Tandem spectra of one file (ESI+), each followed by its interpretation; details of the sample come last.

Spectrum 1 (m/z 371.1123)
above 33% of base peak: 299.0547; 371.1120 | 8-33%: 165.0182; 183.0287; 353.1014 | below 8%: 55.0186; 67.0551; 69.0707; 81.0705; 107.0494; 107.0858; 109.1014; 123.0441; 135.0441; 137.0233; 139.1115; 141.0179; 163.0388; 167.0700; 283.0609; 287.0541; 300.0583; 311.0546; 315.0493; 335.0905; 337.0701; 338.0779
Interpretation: Composition C20H19O7+; not identified further. Estimated probability 1.00. CE 27.5.
Peak assignments: 137.0233 = C7H5O3+; 165.0182 = C8H5O4+; 183.0287 = C8H7O5+; 299.0547 = C16H11O6+; 353.1014 = C20H17O6+; 371.1120 = C20H19O7+ precursor

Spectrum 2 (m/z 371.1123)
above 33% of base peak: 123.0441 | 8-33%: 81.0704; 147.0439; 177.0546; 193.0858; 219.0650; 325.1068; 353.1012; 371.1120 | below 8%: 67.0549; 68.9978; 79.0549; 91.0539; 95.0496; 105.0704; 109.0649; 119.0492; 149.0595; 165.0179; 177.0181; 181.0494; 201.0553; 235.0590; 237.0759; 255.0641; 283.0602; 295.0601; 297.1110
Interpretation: Likely formula C20H18O7 ([M+H]+, ion C20H19O7+). Estimated probability 0.95. CE 27.5.
Chance of each structure for C20H18O7 [M+H]+: C=C(C)C1Cc2c(cc3c(c2O)C(=O)C(O)C(c2ccc(O)cc2O)O3)O1, p=45%; CC1=CCc2c(cc(O)c3c2OC(c2ccc(O)c(O)c2)C(O)C3=O)OC1, p=5%; none of these, p=50%
Peak assignments: 68.9978 = C3HO2+; 81.0704 = C6H9+; 91.0539 = C7H7+; 119.0492 = C8H7O+; 123.0441 = C7H7O2+; 147.0439 = C9H7O2+; 149.0595 = C9H9O2+; 177.0546 = C10H9O3+; 181.0494 = C9H9O4+; 193.0858 = C11H13O3+; 219.0650 = C12H11O4+; 237.0759 = C12H13O5+; 283.0602 = C16H11O5+; 325.1068 = C19H17O5+; 353.1012 = C20H17O6+; 371.1120 = C20H19O7+ precursor

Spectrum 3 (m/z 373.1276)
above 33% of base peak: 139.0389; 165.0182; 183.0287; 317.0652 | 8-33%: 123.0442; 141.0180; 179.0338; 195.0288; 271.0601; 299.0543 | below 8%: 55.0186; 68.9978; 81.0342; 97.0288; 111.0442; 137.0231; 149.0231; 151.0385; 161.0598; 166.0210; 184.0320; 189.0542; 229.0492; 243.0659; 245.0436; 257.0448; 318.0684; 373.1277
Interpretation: Level 3: related to the [M+H]+ ion of 3,5,7-trihydroxy-2-(4-hydroxyphenyl)-8-(3-methylbut-2-enyl)-2,3-dihydrochromen-4-one, CC(C)=CCc1c(O)cc(O)c2c1OC(c1ccc(O)cc1)C(O)C2=O, with +O (+15.9949 Da). That gives C20H20O7 ([M+H]+). Likely change: an extra oxygen (hydroxylated or oxidized form). The formula is firmer than the structure. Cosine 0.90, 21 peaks. CE 27.5.
Peak assignments: 81.0342 = C5H5O+; 97.0288 = C5H5O2+; 111.0442 = C6H7O2+; 123.0442 = C7H7O2+; 137.0231 = C7H5O3+; 139.0389 = C7H7O3+; 141.0180 = C6H5O4+; 149.0231 = C8H5O3+; 151.0385 = C8H7O3+; 165.0182 = C8H5O4+; 179.0338 = C9H7O4+; 183.0287 = C8H7O5+; 195.0288 = C9H7O5+; 243.0659 = C14H11O4+; 271.0601 = C15H11O5+; 299.0543 = C16H11O6+; 317.0652 = C16H13O7+; 373.1277 = C20H21O7+ precursor

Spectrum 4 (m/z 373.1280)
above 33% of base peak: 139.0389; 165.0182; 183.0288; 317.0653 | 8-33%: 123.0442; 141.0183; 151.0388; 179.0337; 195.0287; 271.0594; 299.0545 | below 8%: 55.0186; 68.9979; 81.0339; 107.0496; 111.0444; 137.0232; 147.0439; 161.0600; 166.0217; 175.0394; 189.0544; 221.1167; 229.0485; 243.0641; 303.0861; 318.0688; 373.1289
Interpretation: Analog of 3,5,7-trihydroxy-2-(4-hydroxyphenyl)-8-(3-methylbut-2-enyl)-2,3-dihydrochromen-4-one (CC(C)=CCc1c(O)cc(O)c2c1OC(c1ccc(O)cc1)C(O)C2=O); mass difference +15.9949, +O. That gives C20H20O7 ([M+H]+). Reads as an extra oxygen (hydroxylated or oxidized form). Treat the relationship as a lead only. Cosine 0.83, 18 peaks. CE 27.5.
Peak assignments: 81.0339 = C5H5O+; 107.0496 = C7H7O+; 111.0444 = C6H7O2+; 123.0442 = C7H7O2+; 137.0232 = C7H5O3+; 139.0389 = C7H7O3+; 141.0183 = C6H5O4+; 151.0388 = C8H7O3+; 165.0182 = C8H5O4+; 175.0394 = C10H7O3+; 179.0337 = C9H7O4+; 183.0288 = C8H7O5+; 195.0287 = C9H7O5+; 271.0594 = C15H11O5+; 299.0545 = C16H11O6+; 317.0653 = C16H13O7+; 373.1289 = C20H21O7+ precursor

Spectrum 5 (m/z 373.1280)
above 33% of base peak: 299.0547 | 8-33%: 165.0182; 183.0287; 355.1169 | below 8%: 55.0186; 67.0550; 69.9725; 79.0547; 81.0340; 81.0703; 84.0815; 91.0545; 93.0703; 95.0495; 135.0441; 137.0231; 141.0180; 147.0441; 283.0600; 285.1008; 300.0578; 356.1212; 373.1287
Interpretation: Composition C20H21O7+; not identified further. Estimated probability 1.00. CE 27.5.
Peak assignments: 165.0182 = C8H5O4+; 183.0287 = C8H7O5+; 283.0600 = C16H11O5+; 299.0547 = C16H11O6+; 355.1169 = C20H19O6+; 373.1287 = C20H21O7+ precursor

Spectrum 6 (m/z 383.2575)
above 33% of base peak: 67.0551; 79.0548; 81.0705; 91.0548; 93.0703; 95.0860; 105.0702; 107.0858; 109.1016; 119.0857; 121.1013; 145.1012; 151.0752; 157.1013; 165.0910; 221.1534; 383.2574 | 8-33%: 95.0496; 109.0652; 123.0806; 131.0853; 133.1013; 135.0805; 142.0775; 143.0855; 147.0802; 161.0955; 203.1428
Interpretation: Likely formula C25H34O3 ([M+H]+, ion C25H35O3+). Estimated probability 0.74. CE 27.5.
Chance of each structure for C25H34O3 [M+H]+: 5,6-epoxy-3-hydroxy-5,6-dihydro-12'-apo-beta-caroten-12'-al, CC(C=O)=CC=CC=C(C)C=CC=C(C)C=CC12OC1(C)CC(O)CC2(C)C, p=25%; CC(C=O)=CC=CC=C(C)C=CC=C(C)C=C=C1C(C)(C)CC(O)CC1(C)O, p=4%; CC(C=CC=C(C)C=CC1=C(C)C(=O)C(O)CC1(C)C)=CC=CC=C(C)CO (in silico), p=3%; none of these, p=68%
Peak assignments: 67.0551 = C5H7+; 79.0548 = C6H7+; 81.0705 = C6H9+; 91.0548 = C7H7+; 93.0703 = C7H9+; 95.0496 = C6H7O+; 95.0860 = C7H11+; 105.0702 = C8H9+; 107.0858 = C8H11+; 109.0652 = C7H9O+; 109.1016 = C8H13+; 119.0857 = C9H11+; 121.1013 = C9H13+; 123.0806 = C8H11O+; 131.0853 = C10H11+; 133.1013 = C10H13+; 135.0805 = C9H11O+; 142.0775 = C11H10+•; 143.0855 = C11H11+; 145.1012 = C11H13+; 147.0802 = C10H11O+; 151.0752 = C9H11O2+; 157.1013 = C12H13+; 161.0955 = C11H13O+; 165.0910 = C10H13O2+; 203.1428 = C14H19O+; 221.1534 = C14H21O2+; 383.2574 = C25H35O3+ precursor

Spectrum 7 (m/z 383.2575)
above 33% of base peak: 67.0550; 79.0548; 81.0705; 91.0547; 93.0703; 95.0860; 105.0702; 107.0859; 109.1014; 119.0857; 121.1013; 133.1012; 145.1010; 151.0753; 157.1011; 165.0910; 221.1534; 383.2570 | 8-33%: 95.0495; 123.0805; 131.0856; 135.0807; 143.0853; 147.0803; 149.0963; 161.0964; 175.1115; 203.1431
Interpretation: Likely formula C25H34O3 ([M+H]+, ion C25H35O3+). Estimated probability 0.74. CE 27.5.
Chance of each structure for C25H34O3 [M+H]+: 5,6-epoxy-3-hydroxy-5,6-dihydro-12'-apo-beta-caroten-12'-al, CC(C=O)=CC=CC=C(C)C=CC=C(C)C=CC12OC1(C)CC(O)CC2(C)C, p=25%; CC(C=O)=CC=CC=C(C)C=CC=C(C)C=C=C1C(C)(C)CC(O)CC1(C)O, p=4%; CC(C=CC=C(C)C=CC1=C(C)C(=O)C(O)CC1(C)C)=CC=CC=C(C)CO (in silico), p=3%; none of these, p=68%
Peak assignments: 67.0550 = C5H7+; 79.0548 = C6H7+; 81.0705 = C6H9+; 91.0547 = C7H7+; 93.0703 = C7H9+; 95.0495 = C6H7O+; 95.0860 = C7H11+; 105.0702 = C8H9+; 107.0859 = C8H11+; 109.1014 = C8H13+; 119.0857 = C9H11+; 121.1013 = C9H13+; 123.0805 = C8H11O+; 131.0856 = C10H11+; 133.1012 = C10H13+; 135.0807 = C9H11O+; 143.0853 = C11H11+; 145.1010 = C11H13+; 147.0803 = C10H11O+; 149.0963 = C10H13O+; 151.0753 = C9H11O2+; 157.1011 = C12H13+; 161.0964 = C11H13O+; 165.0910 = C10H13O2+; 175.1115 = C12H15O+; 203.1431 = C14H19O+; 221.1534 = C14H21O2+; 383.2570 = C25H35O3+ precursor

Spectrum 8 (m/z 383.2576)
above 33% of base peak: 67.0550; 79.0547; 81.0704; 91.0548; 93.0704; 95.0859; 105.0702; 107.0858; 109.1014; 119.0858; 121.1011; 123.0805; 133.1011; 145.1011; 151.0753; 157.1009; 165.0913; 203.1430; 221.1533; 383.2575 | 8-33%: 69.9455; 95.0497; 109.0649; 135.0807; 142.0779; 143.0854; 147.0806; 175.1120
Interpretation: Likely formula C25H34O3 ([M+H]+, ion C25H35O3+). Likely class: Prenol lipids. Estimated probability 0.74. CE 27.5.
Chance of each structure for C25H34O3 [M+H]+: 5,6-epoxy-3-hydroxy-5,6-dihydro-12'-apo-beta-caroten-12'-al, CC(C=O)=CC=CC=C(C)C=CC=C(C)C=CC12OC1(C)CC(O)CC2(C)C, p=25%; CC(C=O)=CC=CC=C(C)C=CC=C(C)C=C=C1C(C)(C)CC(O)CC1(C)O, p=4%; CC(C=CC=C(C)C=CC1=C(C)C(=O)C(O)CC1(C)C)=CC=CC=C(C)CO (in silico), p=3%; none of these, p=68%
Peak assignments: 67.0550 = C5H7+; 79.0547 = C6H7+; 81.0704 = C6H9+; 91.0548 = C7H7+; 93.0704 = C7H9+; 95.0497 = C6H7O+; 95.0859 = C7H11+; 105.0702 = C8H9+; 107.0858 = C8H11+; 109.0649 = C7H9O+; 109.1014 = C8H13+; 119.0858 = C9H11+; 121.1011 = C9H13+; 123.0805 = C8H11O+; 133.1011 = C10H13+; 135.0807 = C9H11O+; 142.0779 = C11H10+•; 143.0854 = C11H11+; 145.1011 = C11H13+; 147.0806 = C10H11O+; 151.0753 = C9H11O2+; 157.1009 = C12H13+; 165.0913 = C10H13O2+; 175.1120 = C12H15O+; 203.1430 = C14H19O+; 221.1533 = C14H21O2+; 383.2575 = C25H35O3+ precursor

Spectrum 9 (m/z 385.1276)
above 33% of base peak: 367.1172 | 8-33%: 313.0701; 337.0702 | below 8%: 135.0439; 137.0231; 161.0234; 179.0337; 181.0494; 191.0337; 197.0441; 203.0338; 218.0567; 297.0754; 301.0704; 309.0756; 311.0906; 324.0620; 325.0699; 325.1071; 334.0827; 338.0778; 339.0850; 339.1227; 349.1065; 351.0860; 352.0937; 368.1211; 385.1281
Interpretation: Likely formula C21H20O7 ([M+H]+, ion C21H21O7+). Estimated probability 0.97. CE 27.5.
Peak assignments: 137.0231 = C7H5O3+; 179.0337 = C9H7O4+; 297.0754 = C17H13O5+; 313.0701 = C17H13O6+; 325.0699 = C18H13O6+; 337.0702 = C19H13O6+; 349.1065 = C21H17O5+; 351.0860 = C20H15O6+; 367.1172 = C21H19O6+; 385.1281 = C21H21O7+ precursor

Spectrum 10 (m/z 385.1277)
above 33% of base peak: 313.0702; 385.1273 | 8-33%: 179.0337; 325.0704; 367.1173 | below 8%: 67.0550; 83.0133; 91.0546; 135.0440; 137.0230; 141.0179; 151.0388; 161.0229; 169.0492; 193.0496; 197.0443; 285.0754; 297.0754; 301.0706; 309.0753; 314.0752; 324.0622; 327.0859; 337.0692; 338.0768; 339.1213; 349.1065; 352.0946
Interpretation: Composition C21H21O7+; not identified further. Estimated probability 1.00. CE 27.5.
Peak assignments: 67.0550 = C5H7+; 135.0440 = C8H7O2+; 137.0230 = C7H5O3+; 151.0388 = C8H7O3+; 179.0337 = C9H7O4+; 197.0443 = C9H9O5+; 285.0754 = C16H13O5+; 297.0754 = C17H13O5+; 313.0702 = C17H13O6+; 325.0704 = C18H13O6+; 327.0859 = C18H15O6+; 349.1065 = C21H17O5+; 367.1173 = C21H19O6+; 385.1273 = C21H21O7+ precursor

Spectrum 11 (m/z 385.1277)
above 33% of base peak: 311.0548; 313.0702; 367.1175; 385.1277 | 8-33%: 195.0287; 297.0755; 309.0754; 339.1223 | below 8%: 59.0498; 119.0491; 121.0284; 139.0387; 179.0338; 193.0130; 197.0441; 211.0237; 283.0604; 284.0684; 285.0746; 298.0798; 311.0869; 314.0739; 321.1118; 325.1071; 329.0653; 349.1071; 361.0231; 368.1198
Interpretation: Likely formula C21H20O7 ([M+H]+, ion C21H21O7+). Estimated probability 0.99. CE 27.5.
Peak assignments: 121.0284 = C7H5O2+; 179.0338 = C9H7O4+; 193.0130 = C9H5O5+; 195.0287 = C9H7O5+; 211.0237 = C9H7O6+; 297.0755 = C17H13O5+; 309.0754 = C18H13O5+; 311.0548 = C17H11O6+; 313.0702 = C17H13O6+; 339.1223 = C20H19O5+; 349.1071 = C21H17O5+; 367.1175 = C21H19O6+; 385.1277 = C21H21O7+ precursor

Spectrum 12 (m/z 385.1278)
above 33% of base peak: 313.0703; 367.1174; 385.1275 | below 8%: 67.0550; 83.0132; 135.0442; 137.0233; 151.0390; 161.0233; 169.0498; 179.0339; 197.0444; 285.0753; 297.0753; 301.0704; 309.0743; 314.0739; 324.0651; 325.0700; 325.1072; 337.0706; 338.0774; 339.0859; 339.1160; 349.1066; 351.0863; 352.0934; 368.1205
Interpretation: Composition C21H21O7+; not identified further. Likely class: Isoflavonoids. Estimated probability 1.00. CE 27.5.
Peak assignments: 67.0550 = C5H7+; 137.0233 = C7H5O3+; 151.0390 = C8H7O3+; 161.0233 = C9H5O3+; 169.0498 = C8H9O4+; 179.0339 = C9H7O4+; 197.0444 = C9H9O5+; 285.0753 = C16H13O5+; 297.0753 = C17H13O5+; 301.0704 = C16H13O6+; 313.0703 = C17H13O6+; 325.0700 = C18H13O6+; 325.1072 = C19H17O5+; 337.0706 = C19H13O6+; 349.1066 = C21H17O5+; 351.0863 = C20H15O6+; 352.0934 = C20H16O6+•; 367.1174 = C21H19O6+; 385.1275 = C21H21O7+ precursor

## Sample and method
Study organism: Cyperus rotundus
MS platform: Q Exactive
Title: Reference metabolome of Cyperus rotundus, several tissues, redundant spectra removed
